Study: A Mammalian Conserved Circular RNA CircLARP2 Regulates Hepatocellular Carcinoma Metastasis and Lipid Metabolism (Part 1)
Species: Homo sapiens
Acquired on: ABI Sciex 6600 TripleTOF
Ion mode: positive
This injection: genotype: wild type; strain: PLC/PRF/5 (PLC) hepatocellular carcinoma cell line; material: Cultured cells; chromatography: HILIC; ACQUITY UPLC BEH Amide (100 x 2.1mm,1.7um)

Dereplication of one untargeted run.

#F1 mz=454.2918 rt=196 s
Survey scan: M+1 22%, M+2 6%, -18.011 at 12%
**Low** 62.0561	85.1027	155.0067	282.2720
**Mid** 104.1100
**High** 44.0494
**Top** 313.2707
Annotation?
Fragments are those of a lysophosphatidylethanolamine. Mass fits LPE 16:0, C21H44NO7P, as [M+H]+. Branching and the place of the chain on the backbone are not determined.
Peaks:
- 44.0494 C2H6N+
- 313.2707 C19H37O3+

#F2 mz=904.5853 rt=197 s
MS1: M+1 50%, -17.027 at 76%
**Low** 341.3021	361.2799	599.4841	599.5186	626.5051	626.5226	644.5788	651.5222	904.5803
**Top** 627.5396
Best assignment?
phosphatidylinositol; PI 38:4; C47H83O13P; [M+NH4]+.
Peaks:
- 341.3021 C21H41O3+
- 626.5226 C37H73NO4P+
- 627.5396 C41H71O4+
- 651.5222 C39H71O7+
- 904.5803 precursor

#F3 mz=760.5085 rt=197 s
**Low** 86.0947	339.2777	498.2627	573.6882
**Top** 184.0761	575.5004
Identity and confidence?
[M+H]+ of PS 34:2, C40H74NO10P. Estimated probability 0.96.
Peaks:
- 184.0761 C12H10NO+
- 575.5004 C37H67O4+

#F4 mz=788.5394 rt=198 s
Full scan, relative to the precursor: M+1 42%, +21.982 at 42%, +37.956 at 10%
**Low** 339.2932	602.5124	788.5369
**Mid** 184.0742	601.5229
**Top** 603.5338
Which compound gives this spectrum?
Fragments are those of a phosphatidylserine. Mass fits PS 36:2, C42H78NO10P, as [M+H]+.
Peaks:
- 601.5229 C39H69O4+
- 602.5124 C38H68NO4+
- 603.5338 C39H71O4+
- 788.5369 precursor

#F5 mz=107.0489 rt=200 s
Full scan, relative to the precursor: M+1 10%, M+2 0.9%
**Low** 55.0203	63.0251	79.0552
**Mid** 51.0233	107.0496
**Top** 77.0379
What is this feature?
The ion is C7H7O+. Possibly formed in the source. Estimated probability 1.00.
Peaks:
- 51.0233 C4H3+
- 77.0379 C6H5+
- 79.0552 C6H7+
- 107.0496 precursor

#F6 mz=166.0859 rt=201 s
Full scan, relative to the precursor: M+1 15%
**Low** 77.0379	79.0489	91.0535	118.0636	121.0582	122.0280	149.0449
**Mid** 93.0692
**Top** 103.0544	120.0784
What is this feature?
The ion is C9H12NO2+. Class: Carboxylic acids and derivatives. Estimated probability 1.00.
Peaks:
- 77.0379 C6H5+
- 91.0535 C7H7+
- 93.0692 C7H9+
- 103.0544 C8H7+
- 118.0636 C8H8N+

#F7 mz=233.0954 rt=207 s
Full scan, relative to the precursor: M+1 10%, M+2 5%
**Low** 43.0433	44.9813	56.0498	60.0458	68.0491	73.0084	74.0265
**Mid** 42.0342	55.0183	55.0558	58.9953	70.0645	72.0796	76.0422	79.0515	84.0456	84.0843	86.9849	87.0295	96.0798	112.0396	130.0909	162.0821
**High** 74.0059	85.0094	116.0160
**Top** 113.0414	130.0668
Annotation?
Ion C9H17N2O3S+, likely [M+H]+ of C9H16N2O3S; structure open. Class: Carboxylic acids and derivatives. Estimated probability 0.91.
Candidates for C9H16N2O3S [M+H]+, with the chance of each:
- CCCC1NC(C(=O)NCC(=O)O)CS1 (in silico) (0.11)
- CC(C)C1NC(C(=O)NCC(=O)O)CS1 (in silico) (0.04)
- none of these (0.85)
Peaks:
- 42.0342 C2H4N+
- 55.0183 C3H3O+
- 56.0498 C3H6N+
- 58.9953 C2H3S+
- 68.0491 C4H6N+
- 70.0645 C4H8N+
- 72.0796 C4H10N+
- 74.0059 C2H4NS+
- 84.0456 C4H6NO+
- 85.0094 C4H5S+
- 96.0798 C6H10N+
- 112.0396 C5H6NO2+
- 113.0414 C6H9S+
- 116.0160 C4H6NOS+

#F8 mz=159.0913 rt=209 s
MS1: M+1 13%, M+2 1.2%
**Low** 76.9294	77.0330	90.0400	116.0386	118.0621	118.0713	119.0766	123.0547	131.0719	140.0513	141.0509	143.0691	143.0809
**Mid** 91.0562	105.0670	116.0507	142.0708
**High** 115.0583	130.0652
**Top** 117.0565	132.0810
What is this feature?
The ion is C10H11N2+. Possibly formed in the source. Estimated probability 0.96.
Peaks:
- 116.0507 C8H6N+
- 130.0652 C9H8N+
- 132.0810 C9H10N+

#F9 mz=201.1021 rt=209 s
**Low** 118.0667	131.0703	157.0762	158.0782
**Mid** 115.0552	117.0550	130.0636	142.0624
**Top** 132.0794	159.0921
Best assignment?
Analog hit: Oxonoreleagnine | O=C1NCCc2c1[nH]c1ccccc21 | [M+H]+ | delta +14.0157 | +CH2. Likely C12H12N2O, observed as [M+H]+. Treat the relationship as a lead only.
Peaks:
- 115.0552 C9H7+
- 130.0636 C9H8N+
- 132.0794 C9H10N+
- 157.0762 C10H9N2+
- 159.0921 C10H11N2+

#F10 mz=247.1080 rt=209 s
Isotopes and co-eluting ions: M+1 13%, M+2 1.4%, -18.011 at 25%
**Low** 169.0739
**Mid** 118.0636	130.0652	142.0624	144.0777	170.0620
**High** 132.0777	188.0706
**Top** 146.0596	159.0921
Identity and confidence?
Putatively N-Acetyltryptophan (C13H14N2O3, [M+H]+): CC(=O)NC(Cc1c[nH]c2ccccc12)C(=O)O. Compound class: Carboxylic acids and derivatives.
Peaks:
- 118.0636 C8H8N+ from *c1c[nH]c2ccccc12
- 130.0652 C9H8N+ indolylmethyl (quinolinium)
- 146.0596 C9H8NO+
- 159.0921 C10H11N2+ tryptophan immonium
- 188.0706 C11H10NO2+ from *C(Cc1c[nH]c2ccccc12)C(=O)O

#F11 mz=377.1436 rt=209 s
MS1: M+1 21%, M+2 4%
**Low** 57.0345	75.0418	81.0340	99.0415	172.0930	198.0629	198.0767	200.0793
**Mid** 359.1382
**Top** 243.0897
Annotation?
C17H20N4O6, [M+H]+: Riboflavin or an isomer (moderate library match). Cc1cc2nc3c(=O)[nH]c(=O)nc-3n(CC(O)C(O)C(O)CO)c2cc1C. Class: Pteridines and derivatives.
Peaks:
- 57.0345 C3H5O+
- 81.0340 C5H5O+

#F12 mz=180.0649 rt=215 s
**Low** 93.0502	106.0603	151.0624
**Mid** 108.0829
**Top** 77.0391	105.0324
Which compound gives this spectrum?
The ion is C9H10NO3+. Class: Benzene and substituted derivatives. Estimated probability 0.98.
Peaks:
- 77.0391 C6H5+
- 105.0324 C7H5O+

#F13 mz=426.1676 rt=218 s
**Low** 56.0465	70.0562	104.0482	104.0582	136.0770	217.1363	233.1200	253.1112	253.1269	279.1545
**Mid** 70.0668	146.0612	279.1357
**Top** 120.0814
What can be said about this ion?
Ion C19H28N3O6S+, likely [M+H]+ of C19H27N3O6S; structure open. Class: Polypeptides. Estimated probability 0.94.
Candidates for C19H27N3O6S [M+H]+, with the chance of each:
- CSCCC(NC(C)=O)C(=O)NC(Cc1ccccc1)C(=O)NC(CO)C(=O)O (in silico) (0.23)
- none of these (0.77)
Peaks:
- 104.0482 C7H6N+
- 120.0814 C8H10N+
- 146.0612 C9H8NO+
- 217.1363 C10H21N2OS+
- 233.1200 C11H21O3S+
- 253.1112 C10H21O5S+

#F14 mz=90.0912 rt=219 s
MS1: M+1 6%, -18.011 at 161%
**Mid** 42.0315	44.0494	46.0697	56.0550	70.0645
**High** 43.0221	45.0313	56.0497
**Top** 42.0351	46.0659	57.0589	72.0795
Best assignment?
Ion C4H12NO+, likely [M+H]+ of C4H11NO; structure open. Class: Organonitrogen compounds. Estimated probability 0.90.
Candidates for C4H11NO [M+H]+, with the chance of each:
- Dimethylethanolamine, CN(C)CCO (0.32)
- 3-(methylamino)propan-1-ol, CNCCCO (0.07)
- 2-(ethylamino)ethanol, CCNCCO (0.04)
- none of these (0.57)
Peaks:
- 42.0351 C2H4N+
- 44.0494 C2H6N+
- 46.0659 C2H8N+
- 56.0497 C3H6N+
- 72.0795 C4H10N+

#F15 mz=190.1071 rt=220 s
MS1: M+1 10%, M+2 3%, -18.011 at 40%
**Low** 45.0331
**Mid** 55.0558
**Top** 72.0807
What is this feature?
The ion is C8H16NO4+. Class: Carboxylic acids and derivatives. Estimated probability 1.00.
Peaks:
- 45.0331 C2H5O+
- 72.0807 C4H10N+

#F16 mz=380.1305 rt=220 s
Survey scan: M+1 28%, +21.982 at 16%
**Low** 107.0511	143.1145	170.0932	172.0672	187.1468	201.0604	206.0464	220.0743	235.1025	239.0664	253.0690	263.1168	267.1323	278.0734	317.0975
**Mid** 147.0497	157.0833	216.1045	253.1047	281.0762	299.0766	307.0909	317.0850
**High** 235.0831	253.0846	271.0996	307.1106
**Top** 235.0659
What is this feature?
Not annotated.

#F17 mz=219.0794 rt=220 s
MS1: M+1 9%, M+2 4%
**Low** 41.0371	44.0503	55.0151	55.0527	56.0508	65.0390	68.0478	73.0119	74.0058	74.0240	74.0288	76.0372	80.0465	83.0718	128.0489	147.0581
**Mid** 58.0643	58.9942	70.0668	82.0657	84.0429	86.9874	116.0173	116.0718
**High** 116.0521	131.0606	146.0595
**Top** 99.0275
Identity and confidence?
Ion C8H15N2O3S+, likely [M+H]+ of C8H14N2O3S; structure open. Class: Carboxylic acids and derivatives. Estimated probability 0.96.
Candidates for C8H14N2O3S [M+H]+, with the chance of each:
- CC1(C)NC(C(=O)NCC(=O)O)CS1 (in silico) (0.11)
- CCC1NC(C(=O)NCC(=O)O)CS1 (in silico) (0.06)
- C=CCSCC(N)C(=O)NCC(=O)O (in silico) (0.03)
- none of these (0.80)
Peaks:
- 41.0371 C3H5+
- 44.0503 C2H6N+
- 56.0508 C3H6N+
- 58.0643 C3H8N+
- 58.9942 C2H3S+
- 65.0390 C5H5+
- 73.0119 C3H5S+
- 74.0058 C2H4NS+
- 74.0240 C2H4NO2+
- 82.0657 C5H8N+
- 84.0429 C4H6NO+
- 99.0275 C5H7S+
- 116.0173 C4H6NOS+
- 116.0521 C5H10NS+
- 116.0718 C5H10NO2+
- 131.0606 C8H7N2+
- 147.0581 C5H11N2OS+

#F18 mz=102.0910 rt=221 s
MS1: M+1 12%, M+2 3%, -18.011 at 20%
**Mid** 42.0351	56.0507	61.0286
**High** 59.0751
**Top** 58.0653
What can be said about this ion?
[M]+ of C5H12NO: Glycine betaine aldehyde, C[N+](C)(C)CC=O. Estimated probability 0.92.
Candidates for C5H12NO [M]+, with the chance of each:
- Glycine betaine aldehyde, C[N+](C)(C)CC=O (0.92)
- none of these (0.08)
Peaks:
- 42.0351 C2H4N+
- 56.0507 C3H6N+
- 58.0653 C3H8N+ dimethyliminium

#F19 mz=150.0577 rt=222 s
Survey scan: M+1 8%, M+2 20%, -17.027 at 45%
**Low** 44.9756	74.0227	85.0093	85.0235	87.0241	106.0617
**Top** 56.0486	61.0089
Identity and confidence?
Level 2: Methionine | C5H11NO2S | [M+H]+ | CSCCC(N)C(=O)O Regioisomers cannot be ruled out by MS2. Belongs to Organic acids and derivatives / Carboxylic acids and derivatives.
Peaks:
- 56.0486 C3H6N+
- 74.0227 C2H4NO2+

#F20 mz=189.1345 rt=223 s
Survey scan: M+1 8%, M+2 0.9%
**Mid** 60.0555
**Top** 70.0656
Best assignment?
Ion C7H17N4O2+, likely [M+H]+ of C7H16N4O2; structure open. Class: Carboxylic acids and derivatives. Estimated probability 0.99.
Candidates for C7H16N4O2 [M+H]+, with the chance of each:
- Arginine methyl ester, COC(=O)C(N)CCCN=C(N)N (0.11)
- none of these (0.89)
Peaks:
- 70.0656 C4H8N+

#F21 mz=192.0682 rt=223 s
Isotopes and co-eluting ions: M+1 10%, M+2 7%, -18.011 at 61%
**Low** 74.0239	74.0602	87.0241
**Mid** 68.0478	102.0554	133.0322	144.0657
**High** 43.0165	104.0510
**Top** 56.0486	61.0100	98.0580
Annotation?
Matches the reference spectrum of N-acetyl-dl-methionine. Formula C7H13NO3S, ion [M+H]+, structure CSCCC(NC(C)=O)C(=O)O. Compound class: Organic acids and derivatives / Carboxylic acids and derivatives.
Peaks:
- 43.0165 C2H3O+
- 56.0486 C3H6N+
- 61.0100 C2H5S+
- 74.0239 C2H4NO2+
- 74.0602 C3H8NO+
- 102.0554 C4H8NO2+
- 133.0322 C5H9O2S+ from *C(CCSC)C(=O)O
- 144.0657 C6H10NO3+

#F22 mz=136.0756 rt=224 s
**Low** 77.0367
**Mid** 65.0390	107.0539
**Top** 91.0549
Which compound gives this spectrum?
The ion is C8H10NO+. Possibly formed in the source. Estimated probability 0.96.
Peaks:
- 65.0390 C5H5+
- 91.0549 C7H7+
